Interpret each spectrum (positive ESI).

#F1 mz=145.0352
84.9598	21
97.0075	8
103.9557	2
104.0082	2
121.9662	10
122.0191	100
No confident match or formula. tR 1.7 min.

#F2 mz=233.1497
64.0095	6
74.0603	100	C3H8NO+
86.0965	15	C5H12N+
96.0441	9	C5H6NO+
132.1019	25	C6H14NO2+
137.0599	28	C8H9O2+ (loss of C2H12N2O2)
139.8696	7
169.1324	6
187.1442	11	C9H19N2O2+ (loss of CH2O2)
Ion C10H21N2O4+, likely [M+H]+ of C10H20N2O4; structure open. Class: Carboxylic acids and derivatives. Confidence 0.98. tR 0.6 min.

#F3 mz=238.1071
55.0548	8	C4H7+
58.0655	52	C3H8N+
70.0656	7	C4H8N+
72.0813	21	C4H10N+
83.0494	6	C5H7O+
84.0811	9	C5H10N+
101.0600	27	C5H9O2+
101.1077	17
102.0917	7	C5H12NO+
121.9611	4
132.0807	5	C9H10N+
138.0551	23	C7H8NO2+
138.0917	6	C8H12NO+
140.0322	5
148.1124	7	C10H14N+ (loss of C2H2O4)
150.0555	23	C8H8NO2+ (loss of C4H8O2)
176.0709	17	C10H10NO2+ (loss of C2H6O2)
178.0869	6	C10H12NO2+ (loss of C2H4O2)
192.0885	25
192.1032	8
193.0988	5
220.0965	61	C12H14NO3+ (loss of H2O)
238.1073	100	C12H16NO4+ precursor
Ion C12H16NO4+, likely [M+H]+ of C12H15NO4; structure open. Confidence 0.91. tR 0.5 min.
Structure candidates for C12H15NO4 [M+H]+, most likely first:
  4-(4-carboxybutylamino)benzoic acid, O=C(O)CCCCNc1ccc(C(=O)O)cc1, p=16%
  not listed, p=84%

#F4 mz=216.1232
70.0654	3
72.0812	4
84.0809	3
96.0443	25	C5H6NO+
121.0646	100	C8H9O+ (loss of C2H9NO3)
138.0911	35	C8H12NO+ (loss of C2H6O3)
147.0861	4
152.1072	7	C9H14NO+ (loss of CH2O2 + H2O)
157.0260	5
198.1121	58	C10H16NO3+ (loss of H2O)
216.1221	5	C10H18NO4+ precursor
Ion C10H18NO4+, likely [M+H]+ of C10H17NO4; structure open. Confidence 0.86. tR 0.6 min.

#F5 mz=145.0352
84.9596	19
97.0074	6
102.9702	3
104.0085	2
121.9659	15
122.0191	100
No annotation. tR 1.8 min.

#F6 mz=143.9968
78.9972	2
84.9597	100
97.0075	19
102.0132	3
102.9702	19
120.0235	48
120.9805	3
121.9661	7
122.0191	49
No confident match or formula. tR 1.8 min.

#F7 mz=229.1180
70.0653	18	C4H8N+
72.0809	10	C4H10N+
81.0335	12	C5H5O+
82.0652	3	C5H8N+
83.0604	6	C4H7N2+
84.0807	8	C5H10N+
86.0963	8	C5H12N+
94.0649	4	C6H8N+
96.0442	3	C5H6NO+
100.0755	15	C5H10NO+
102.0548	6	C4H8NO2+
108.0444	3	C6H6NO+
114.0550	3	C5H8NO2+
114.0660	11
126.0546	3	C6H8NO2+
129.0660	3	C5H9N2O2+
132.0766	4
142.0858	3	C7H12NO2+ (loss of C3H5NO2)
151.0866	4	C8H11N2O+ (loss of C2H6O3)
154.0859	6	C8H12NO2+ (loss of C2H5NO2)
165.1018	4	C9H13N2O+ (loss of CH2O2 + H2O)
182.1172	12
183.1118	15	C9H15N2O2+ (loss of CH2O2)
193.0966	9	C10H13N2O2+ (loss of 2 H2O)
211.1072	15	C10H15N2O3+ (loss of H2O)
211.1424	3
212.0917	6	C10H14NO4+ (loss of NH3)
229.1181	100	C10H17N2O4+ precursor
Ion formula C10H17N2O4+; adduct and structure open. Confidence 0.99. tR 0.4 min.

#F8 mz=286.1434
55.0547	8	C4H7+
81.9319	5
90.0394	5
101.0599	9	C5H9O2+
186.0911	66	C12H12NO+
286.1433	100	C17H20NO3+ precursor
Ion formula C17H20NO3+; adduct and structure open. Confidence 1.00. tR 2.2 min.

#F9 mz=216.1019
93.0699	4
96.0443	26	C5H6NO+
121.0647	100	C8H9O+ (loss of C5H5NO)
122.0684	3
138.0912	9
198.1123	14
216.1020	14	C13H14NO2+ precursor
Ion formula probably C13H14NO2+. Confidence 0.88. tR 0.7 min.

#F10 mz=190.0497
76.0103	5
107.0716	5
145.0201	5
162.0549	80	C9H8NO2+ (loss of CO)
163.0585	6
190.0496	100	C10H8NO3+ precursor
Ion C10H8NO3+, likely [M+H]+ of C10H7NO3; structure open. Confidence 0.90. tR 1.3 min.
Structure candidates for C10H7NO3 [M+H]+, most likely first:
  Kynurenic acid, O=C(O)c1cc(=O)c2ccccc2[nH]1, p=41%
  (8-hydroxyquinolin-2-yl) formate, O=COc1ccc2cccc(O)c2n1, p=5%
  not listed, p=54%

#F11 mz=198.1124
74.0965	7	C4H12N+
81.0335	3	C5H5O+
84.0808	1
92.8885	1
100.0755	6	C5H10NO+ (loss of C5H6O2)
112.0753	2
138.0912	60	C8H12NO+ (loss of C2H4O2)
139.0943	4
152.1068	20	C9H14NO+ (loss of CH2O2)
157.0606	1
180.1015	5	C10H14NO2+ (loss of H2O)
198.1119	100	C10H16NO3+ precursor
Ion formula C10H16NO3+; adduct and structure open. Confidence 1.00. tR 0.6 min.

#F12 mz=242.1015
70.0655	48	C4H8N+
80.0062	12
81.0337	15	C5H5O+
84.0444	14	C4H6NO+
84.0809	55	C5H10N+
86.0963	25	C5H12N+
100.0755	100	C5H10NO+
101.0596	31	C5H9O2+
116.0710	16	C5H10NO2+
118.0862	24	C5H12NO2+
121.0649	17	C8H9O+
141.8387	12
145.0973	19
197.1280	15
200.9744	14
226.0681	28
Ion formula C11H16NO5+; adduct and structure open. Class: Carboxylic acids and derivatives. Confidence 0.93. tR 0.5 min.
Structure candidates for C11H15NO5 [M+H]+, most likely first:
  O=C(O)CC=CCC(=O)N1CCCC1C(=O)O (in silico), p=9%
  2-[[(2E,4E)-hexa-2,4-dienoyl]amino]pentanedioic acid, CC=CC=CC(=O)NC(CCC(=O)O)C(=O)O, p=6%
  not listed, p=85%

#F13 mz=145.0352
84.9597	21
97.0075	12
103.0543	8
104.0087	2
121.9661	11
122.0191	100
No confident match or formula. tR 0.7 min.

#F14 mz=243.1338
53.0815	2
59.9908	2
70.0653	3	C4H8N+
80.0498	4	C5H6N+
81.0336	4	C5H5O+
82.0655	4	C5H8N+
83.0603	23	C4H7N2+
84.0445	17	C4H6NO+
86.0965	27	C5H12N+
112.0368	5
116.0704	3	C5H10NO2+
118.9176	3
125.9170	3
132.1018	13	C6H14NO2+
136.0755	3	C8H10NO+
153.0519	5
154.0858	4	C8H12NO2+ (loss of C3H7NO2)
197.1283	20	C10H17N2O2+ (loss of CH2O2)
224.0894	13
225.1220	3
226.9051	3
243.1339	100	C11H19N2O4+ precursor
Ion formula C11H19N2O4+; adduct and structure open. Confidence 1.00. tR 0.6 min.

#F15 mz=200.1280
55.0547	8	C4H7+
56.0499	5	C3H6N+
58.0656	35	C3H8N+
68.0500	5	C4H6N+
70.0653	11	C4H8N+
72.0811	45	C4H10N+
74.0967	32	C4H12N+
83.0496	8	C5H7O+
84.0808	41	C5H10N+
86.0965	25	C5H12N+
98.0963	34	C6H12N+
100.0759	8	C5H10NO+
100.0867	9
108.0441	6	C6H6NO+ (loss of C4H12O2)
114.0663	7
126.0548	26	C6H8NO2+ (loss of C4H10O)
128.0819	35
128.1069	26	C7H14NO+ (loss of C3H4O2)
136.0759	8	C8H10NO+ (loss of C2H8O2)
138.0910	7	C8H12NO+ (loss of C2H6O2)
154.0861	8	C8H12NO2+ (loss of C2H6O)
154.0971	31
154.1229	6	C9H16NO+ (loss of CH2O2)
163.0870	8
181.0974	39
182.0790	8
182.0928	25	C10H14O3+•
200.1273	100	C10H18NO3+ precursor
Ion formula C10H18NO3+; adduct and structure open. Confidence 0.99. tR 0.4 min.

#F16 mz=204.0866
60.0812	15	C3H10N+
70.0654	38	C4H8N+
84.0445	48	C4H6NO+
84.0808	46	C5H10N+
85.0284	100	C4H5O2+
87.0442	28	C4H7O2+
88.0869	18
96.0443	27	C5H6NO+
98.0598	8	C5H8NO+
100.0757	22	C5H10NO+
101.0597	9	C5H9O2+
108.0443	14	C6H6NO+ (loss of C2H8O4)
112.1120	14
116.0705	32	C5H10NO2+ (loss of C3H4O3)
126.0547	72	C6H8NO2+ (loss of C2H6O3)
126.0911	8	C7H12NO+ (loss of CH2O4)
129.1386	9
130.0862	18	C6H12NO2+ (loss of C2H2O3)
138.0550	29	C7H8NO2+ (loss of CH6O3)
140.0704	9	C7H10NO2+ (loss of CH2O2 + H2O)
144.0657	19	C6H10NO3+ (loss of C2H4O2)
144.1018	23
145.0496	16	C6H9O4+ (loss of C2H5NO)
158.0800	11
158.1175	14
158.1288	22
186.0756	18	C8H12NO4+ (loss of H2O)
186.1123	9
Ion formula C8H14NO5+; adduct and structure open. Confidence 0.99. tR 0.4 min.

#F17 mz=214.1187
55.0547	8	C4H7+
70.0653	20	C4H8N+
72.0810	14	C4H10N+
81.0336	3	C5H5O+
82.0652	46	C5H8N+
84.0810	11	C5H10N+
86.0965	3	C5H12N+
87.0441	4	C4H7O2+
96.0445	4	C5H6NO+
100.0756	4	C5H10NO+
101.0597	12	C5H9O2+
113.0821	3
114.0660	19	C4H8N3O+
115.0505	4	C4H7N2O2+ (loss of C5H9NO)
116.0707	8	C5H10NO2+ (loss of C4H6N2O)
125.0710	3	C6H9N2O+ (loss of C3H7NO2)
126.0912	12	C7H12NO+ (loss of C2H4N2O2)
128.0815	4	C5H10N3O+ (loss of C4H6O2)
144.1015	3	C7H14NO2+ (loss of C2H2N2O)
154.0866	8	C8H12NO2+ (loss of CH4N2O)
168.0649	3	C8H10NO3+ (loss of CH6N2)
168.1012	4
168.1134	11	C8H14N3O+ (loss of CH2O2)
178.0982	3	C9H12N3O+ (loss of 2 H2O)
195.1104	3
195.1246	9
196.1087	54	C9H14N3O2+ (loss of H2O)
214.1200	100	C9H16N3O3+ precursor
Ion formula C9H16N3O3+; adduct and structure open. Confidence 0.99. tR 0.4 min.

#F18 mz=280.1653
56.0499	4
84.0808	100	C5H10N+
91.0541	2
120.0805	9	C8H10N+
130.0652	2
131.0578	6
132.0804	10	C9H10N+
143.1176	12	C7H15N2O+
156.0808	4	C11H10N+
176.0705	29	C10H10NO2+
216.1023	5	C13H14NO2+ (loss of CH8N2O)
234.1126	21	C13H16NO3+ (loss of CH6N2)
235.1072	10	C12H15N2O3+ (loss of C2H7N)
262.1078	11
280.1660	14	C14H22N3O3+ precursor
Ion formula C14H22N3O3+; adduct and structure open. Confidence 0.98. tR 0.5 min.

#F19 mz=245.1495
55.0546	5	C4H7+
56.0498	1
70.0653	7	C4H8N+
71.0493	1
77.9837	1
83.0489	3	C5H7O+
84.0807	7	C5H10N+
86.0600	5	C4H8NO+
86.0962	6	C5H12N+
87.0309	2
87.0437	6	C4H7O2+
100.0755	40	C5H10NO+
101.0596	29	C5H9O2+
104.0703	3	C4H10NO2+
108.0437	2
116.0699	2	C5H10NO2+
118.0862	24	C5H12NO2+
128.0706	2	C6H10NO2+
128.1064	2	C7H14NO+
131.0572	5
145.0967	5	C6H13N2O2+
146.0710	2
150.0913	6	C9H12NO+ (loss of C2H9NO3)
182.1177	2	C10H16NO2+ (loss of CH5NO2)
186.1123	2	C9H16NO3+ (loss of C2H5NO)
200.1277	19	C10H18NO3+ (loss of CH3NO)
228.1231	7	C11H18NO4+ (loss of NH3)
245.1488	100	C11H21N2O4+ precursor
Ion formula C11H21N2O4+; adduct and structure open. Confidence 1.00. tR 0.5 min.

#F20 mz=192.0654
57.9664	1
84.0807	2
91.0547	2	C7H7+
122.0598	3	C7H8NO+ (loss of C3H2O2)
122.0709	2
136.0752	3	C8H10NO+ (loss of C2O2)
140.1078	1
148.1115	2
149.1158	1
164.0708	5	C9H10NO2+ (loss of CO)
175.0869	2
192.0654	100	C10H10NO3+ precursor
Ion formula C10H10NO3+; adduct and structure open. Confidence 0.94. tR 0.4 min.
Structure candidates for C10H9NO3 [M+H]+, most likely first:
  2-methyl-3-oxo-4H-1,4-benzoxazine-7-carbaldehyde, CC1Oc2cc(C=O)ccc2NC1=O, p=17%
  7-amino-4-methyl-4H-chromene-2,3-dione, CC1C(=O)C(=O)Oc2cc(N)ccc21, p=5%
  4-amino-5,7-dimethyl-2-benzofuran-1,3-dione, Cc1cc(C)c2c(c1N)C(=O)OC2=O, p=4%
  not listed, p=74%

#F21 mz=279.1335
61.9639	4
70.0653	11	C4H8N+
84.0808	48	C5H10N+
113.8722	5
116.0704	100	C5H10NO2+
120.0805	7	C8H10N+
132.0803	6	C9H10N+
133.1040	6
136.0755	75	C8H10NO+
176.0701	12	C10H10NO2+
234.1128	25	C13H16NO3+ (loss of CH3NO)
261.1236	10
262.1072	10	C14H16NO4+ (loss of NH3)
279.1346	26	C14H19N2O4+ precursor
[M+H]+ of C14H18N2O4. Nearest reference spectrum tyrosyl-proline, NC(Cc1ccc(O)cc1)C(=O)N1CCCC1C(=O)O; the fit is partial, so an isomer is as likely. (Organic acids and derivatives > Carboxylic acids and derivatives). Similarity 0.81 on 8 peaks. tR 0.6 min.

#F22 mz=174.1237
57.0452	14	C2H5N2+
60.0560	10
70.0654	17	C4H8N+
71.0606	19	C3H7N2+
72.0810	2	C4H10N+
84.0445	3	C4H6NO+ (loss of C3H10N2O)
84.0807	2	C5H10N+ (loss of C2H6N2O2)
86.0600	4	C4H8NO+ (loss of C3H8N2O)
87.0441	28	C4H7O2+ (loss of C3H9N3)
88.0870	3	C3H10N3+ (loss of C4H6O2)
100.0757	2	C5H10NO+ (loss of C2H6N2O)
101.0598	2	C5H9O2+ (loss of C2H7N3)
104.0705	14	C4H10NO2+ (loss of C3H6N2)
112.0869	2	C5H10N3+ (loss of C2H6O2)
114.0548	2	C5H8NO2+ (loss of C2H8N2)
116.0705	10	C5H10NO2+ (loss of C2H6N2)
125.0709	3	C6H9N2O+ (loss of CH7NO)
128.0705	2	C6H10NO2+ (loss of CH6N2)
128.1070	3
130.0499	2
130.0973	5	C5H12N3O+ (loss of C2H4O)
132.9582	2
143.0814	6	C6H11N2O2+ (loss of CH5N)
150.9690	1
156.1016	1
157.0607	1
158.0922	3	C6H12N3O2+ (loss of CH4)
174.1238	100	C7H16N3O2+ precursor
Ion C7H16N3O2+, likely [M+H]+ of C7H15N3O2; structure open. Class: Carboxylic acids and derivatives. Confidence 0.93. tR 0.4 min.
Structure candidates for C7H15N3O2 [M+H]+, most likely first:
  CN=C(NC)NCCCC(=O)O (in silico), p=21%
  not listed, p=79%

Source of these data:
Sample origin: Rattus norvegicus
Mass spectrometer: Q Exactive
Preparation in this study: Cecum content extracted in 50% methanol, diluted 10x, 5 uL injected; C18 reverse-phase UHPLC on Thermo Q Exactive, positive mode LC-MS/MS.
Sample metadata: extract: 50% MeOH; setting: site MI; material: cecum; method: C18 reverse phase, positive mode, Q Exactive
Dataset: CMI - SEED - Cecum Metabolomics
